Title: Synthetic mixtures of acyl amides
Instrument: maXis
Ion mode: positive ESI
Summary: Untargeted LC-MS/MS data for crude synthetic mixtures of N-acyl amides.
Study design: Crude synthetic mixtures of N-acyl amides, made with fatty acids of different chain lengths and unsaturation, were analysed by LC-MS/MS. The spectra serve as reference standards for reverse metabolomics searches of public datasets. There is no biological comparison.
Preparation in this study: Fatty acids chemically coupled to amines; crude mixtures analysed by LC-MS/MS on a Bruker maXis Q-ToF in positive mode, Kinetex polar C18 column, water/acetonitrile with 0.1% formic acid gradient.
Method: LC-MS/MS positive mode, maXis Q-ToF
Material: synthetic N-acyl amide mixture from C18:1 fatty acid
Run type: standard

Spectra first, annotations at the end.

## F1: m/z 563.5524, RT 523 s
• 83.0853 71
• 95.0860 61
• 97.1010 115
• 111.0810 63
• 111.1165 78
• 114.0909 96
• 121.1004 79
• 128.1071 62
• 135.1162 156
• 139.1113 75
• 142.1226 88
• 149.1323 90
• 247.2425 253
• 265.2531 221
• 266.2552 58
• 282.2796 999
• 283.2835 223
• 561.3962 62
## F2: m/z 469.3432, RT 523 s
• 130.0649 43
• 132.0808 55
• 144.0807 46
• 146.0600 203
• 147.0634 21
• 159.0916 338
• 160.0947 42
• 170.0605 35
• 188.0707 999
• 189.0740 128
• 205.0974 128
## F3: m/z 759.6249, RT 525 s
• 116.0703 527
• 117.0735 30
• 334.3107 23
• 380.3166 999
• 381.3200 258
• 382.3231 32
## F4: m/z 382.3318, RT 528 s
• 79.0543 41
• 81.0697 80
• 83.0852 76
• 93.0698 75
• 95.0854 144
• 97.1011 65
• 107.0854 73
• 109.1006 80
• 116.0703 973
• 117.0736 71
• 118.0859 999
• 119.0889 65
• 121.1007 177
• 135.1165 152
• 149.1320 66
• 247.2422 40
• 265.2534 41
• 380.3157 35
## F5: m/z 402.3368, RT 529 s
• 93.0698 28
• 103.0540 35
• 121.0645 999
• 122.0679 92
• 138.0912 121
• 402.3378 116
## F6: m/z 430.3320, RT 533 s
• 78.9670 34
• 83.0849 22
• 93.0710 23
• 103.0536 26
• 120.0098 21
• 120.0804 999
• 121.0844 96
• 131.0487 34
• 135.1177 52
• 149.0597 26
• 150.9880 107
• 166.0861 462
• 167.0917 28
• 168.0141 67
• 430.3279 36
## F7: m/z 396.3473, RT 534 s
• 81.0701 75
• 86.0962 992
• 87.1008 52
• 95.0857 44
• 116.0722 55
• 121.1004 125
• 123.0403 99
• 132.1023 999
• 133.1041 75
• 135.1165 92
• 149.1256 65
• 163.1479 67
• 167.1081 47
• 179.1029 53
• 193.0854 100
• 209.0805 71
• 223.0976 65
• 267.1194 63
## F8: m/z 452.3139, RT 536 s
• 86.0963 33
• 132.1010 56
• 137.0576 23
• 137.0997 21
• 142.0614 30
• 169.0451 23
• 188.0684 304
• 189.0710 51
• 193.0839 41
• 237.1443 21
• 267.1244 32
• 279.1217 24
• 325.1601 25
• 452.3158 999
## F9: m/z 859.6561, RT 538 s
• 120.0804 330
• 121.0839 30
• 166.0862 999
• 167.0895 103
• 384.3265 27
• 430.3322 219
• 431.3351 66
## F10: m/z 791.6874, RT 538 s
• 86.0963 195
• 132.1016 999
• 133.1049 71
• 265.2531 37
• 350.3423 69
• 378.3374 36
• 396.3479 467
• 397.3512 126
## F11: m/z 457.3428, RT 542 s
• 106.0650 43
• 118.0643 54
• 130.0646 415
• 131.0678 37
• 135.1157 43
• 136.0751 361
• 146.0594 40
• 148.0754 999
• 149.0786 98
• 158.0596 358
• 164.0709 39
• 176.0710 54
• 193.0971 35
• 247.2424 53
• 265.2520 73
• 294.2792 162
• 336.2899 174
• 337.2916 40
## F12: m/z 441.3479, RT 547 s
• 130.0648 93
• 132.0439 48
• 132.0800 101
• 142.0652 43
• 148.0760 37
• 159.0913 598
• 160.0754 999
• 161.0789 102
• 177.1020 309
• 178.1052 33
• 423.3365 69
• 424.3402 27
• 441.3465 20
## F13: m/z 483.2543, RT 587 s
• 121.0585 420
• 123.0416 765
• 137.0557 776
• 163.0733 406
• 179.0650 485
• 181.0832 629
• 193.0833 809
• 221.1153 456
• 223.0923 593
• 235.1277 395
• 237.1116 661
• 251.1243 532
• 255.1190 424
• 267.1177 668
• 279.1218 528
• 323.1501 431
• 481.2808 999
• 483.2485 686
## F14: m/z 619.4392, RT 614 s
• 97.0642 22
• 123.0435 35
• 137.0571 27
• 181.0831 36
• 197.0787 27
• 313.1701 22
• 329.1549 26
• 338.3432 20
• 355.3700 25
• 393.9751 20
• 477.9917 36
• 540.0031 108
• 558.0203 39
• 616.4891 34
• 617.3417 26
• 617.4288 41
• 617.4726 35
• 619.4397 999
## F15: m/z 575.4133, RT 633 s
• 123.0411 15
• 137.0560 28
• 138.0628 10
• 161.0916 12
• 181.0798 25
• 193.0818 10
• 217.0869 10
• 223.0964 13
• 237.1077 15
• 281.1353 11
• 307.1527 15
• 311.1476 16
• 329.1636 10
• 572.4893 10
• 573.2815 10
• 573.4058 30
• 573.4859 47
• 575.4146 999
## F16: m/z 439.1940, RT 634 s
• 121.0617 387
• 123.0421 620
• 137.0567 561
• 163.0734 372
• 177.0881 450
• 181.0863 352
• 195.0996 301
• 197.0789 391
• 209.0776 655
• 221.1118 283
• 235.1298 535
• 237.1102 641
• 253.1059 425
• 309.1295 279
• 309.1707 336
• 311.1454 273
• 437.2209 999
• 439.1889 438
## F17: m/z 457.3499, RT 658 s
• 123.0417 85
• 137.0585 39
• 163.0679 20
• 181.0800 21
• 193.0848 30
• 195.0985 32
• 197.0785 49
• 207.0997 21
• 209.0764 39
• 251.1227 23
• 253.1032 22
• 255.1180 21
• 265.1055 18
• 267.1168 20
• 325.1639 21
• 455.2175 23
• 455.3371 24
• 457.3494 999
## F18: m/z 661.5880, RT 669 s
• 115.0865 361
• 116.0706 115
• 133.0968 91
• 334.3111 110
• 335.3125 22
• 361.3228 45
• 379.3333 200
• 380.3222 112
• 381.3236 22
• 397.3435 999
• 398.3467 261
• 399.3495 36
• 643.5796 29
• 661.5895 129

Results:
F1 (563.5524): The ion is C36H71N2O2+. Class: Fatty Acyls.
Peaks: 83.0853 = C6H11+ | 95.0860 = C7H11+ | 97.1010 = C7H13+ | 111.0810 = C7H11O+ | 111.1165 = C8H15+ | 114.0909 = C6H12NO+ | 121.1004 = C9H13+ | 128.1071 = C7H14NO+ | 135.1162 = C10H15+ | 139.1113 = C9H15O+ | 142.1226 = C8H16NO+ | 149.1323 = C11H17+ | 247.2425 = C18H31+ | 265.2531 = C18H33O+ | 282.2796 = C18H36NO+
F2 (469.3432): The ion is C29H45N2O3+. Class: Carboxylic acids and derivatives.
Peaks: 130.0649 = C9H8N+ | 132.0808 = C9H10N+ | 144.0807 = C10H10N+ | 146.0600 = C9H8NO+ | 159.0916 = C10H11N2+ | 188.0707 = C11H10NO2+ | 205.0974 = C11H13N2O2+
F3 (759.6249): The ion is C46H83N2O6+. Class: Carboxylic acids and derivatives.
Peaks: 116.0703 = C5H10NO2+ | 380.3166 = C23H42NO3+
F4 (382.3318): The ion is C23H44NO3+. Class: Carboxylic acids and derivatives.
Peaks: 79.0543 = C6H7+ | 81.0697 = C6H9+ | 83.0852 = C6H11+ | 93.0698 = C7H9+ | 95.0854 = C7H11+ | 97.1011 = C7H13+ | 107.0854 = C8H11+ | 109.1006 = C8H13+ | 116.0703 = C5H10NO2+ | 118.0859 = C5H12NO2+ | 121.1007 = C9H13+ | 135.1165 = C10H15+ | 149.1320 = C11H17+ | 247.2422 = C18H31+
F5 (402.3368): The ion is C26H44NO2+. Class: Phenols.
Peaks: 121.0645 = C8H9O+ | 138.0912 = C8H12NO+ | 402.3378 = precursor
F6 (430.3320): The ion is C27H44NO3+. Class: Carboxylic acids and derivatives.
Peaks: 120.0804 = C8H10N+ | 166.0861 = C9H12NO2+ | 430.3279 = precursor
F7 (396.3473): C24H45NO3, [M+H]+: FA 18:1 amide of leucine or an isomer (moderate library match). Belongs to N-acyl amide.
Peaks: 81.0701 = C6H9+ | 86.0962 = C5H12N+ | 95.0857 = C7H11+ | 121.1004 = C9H13+ | 132.1023 = C6H14NO2+ | 135.1165 = C10H15+ | 163.1479 = C12H19+
F8 (452.3139): No annotation.
F9 (859.6561): The ion is C54H87N2O6+. Class: Carboxylic acids and derivatives.
Peaks: 120.0804 = C8H10N+ | 166.0862 = C9H12NO2+ | 430.3322 = C27H44NO3+
F10 (791.6874): The ion is C48H91N2O6+. Class: Carboxylic acids and derivatives.
Peaks: 86.0963 = C5H12N+ | 132.1016 = C6H14NO2+ | 350.3423 = C23H44NO+ | 396.3479 = C24H46NO3+
F11 (457.3428): Tentative composition C28H45N2O3+.
Peaks: 106.0650 = C7H8N+ | 118.0643 = C8H8N+ | 130.0646 = C9H8N+ | 135.1157 = C10H15+ | 136.0751 = C8H10NO+ | 146.0594 = C9H8NO+ | 148.0754 = C9H10NO+ | 158.0596 = C10H8NO+ | 176.0710 = C10H10NO2+ | 247.2424 = C18H31+ | 265.2520 = C18H33O+ | 294.2792 = C19H36NO+ | 336.2899 = C21H38NO2+
F12 (441.3479): C28H44N2O2, [M+H]+: FA 18:1 amide of serotonin or an isomer (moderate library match). (N-acyl amide).
Peaks: 130.0648 = C9H8N+ | 132.0439 = C8H6NO+ | 132.0800 = C9H10N+ | 142.0652 = C10H8N+ | 148.0760 = C9H10NO+ | 159.0913 = C10H11N2+ | 160.0754 = C10H10NO+ | 177.1020 = C10H13N2O+ | 423.3365 = C28H43N2O+ | 441.3465 = precursor
F13 (483.2543): Unassigned.
F14 (619.4392): No annotation.
F15 (575.4133): Unknown.
F16 (439.1940): Unassigned.
F17 (457.3499): Not annotated.
F18 (661.5880): Ion C41H77N2O4+, likely [M+H]+ of C41H76N2O4; structure open.
Peaks: 115.0865 = C5H11N2O+ | 116.0706 = C5H10NO2+ | 133.0968 = C5H13N2O2+ | 334.3111 = C22H40NO+ | 397.3435 = C23H45N2O3+ | 661.5895 = precursor
Structure candidates for C41H76N2O4 [M+H]+, most likely first: CCCCCCCCC=CCCCCCCCC(=O)N(C(=O)CCCCCCCC=CCCCCCCCC)C(CCCN)C(=O)O (in silico): 9% | CCCCCCCCC=CCCCCCCCC(=O)NCCCC(NC(=O)CCCCCCCC=CCCCCCCCC)C(=O)O (in silico): 6% | other: 85%
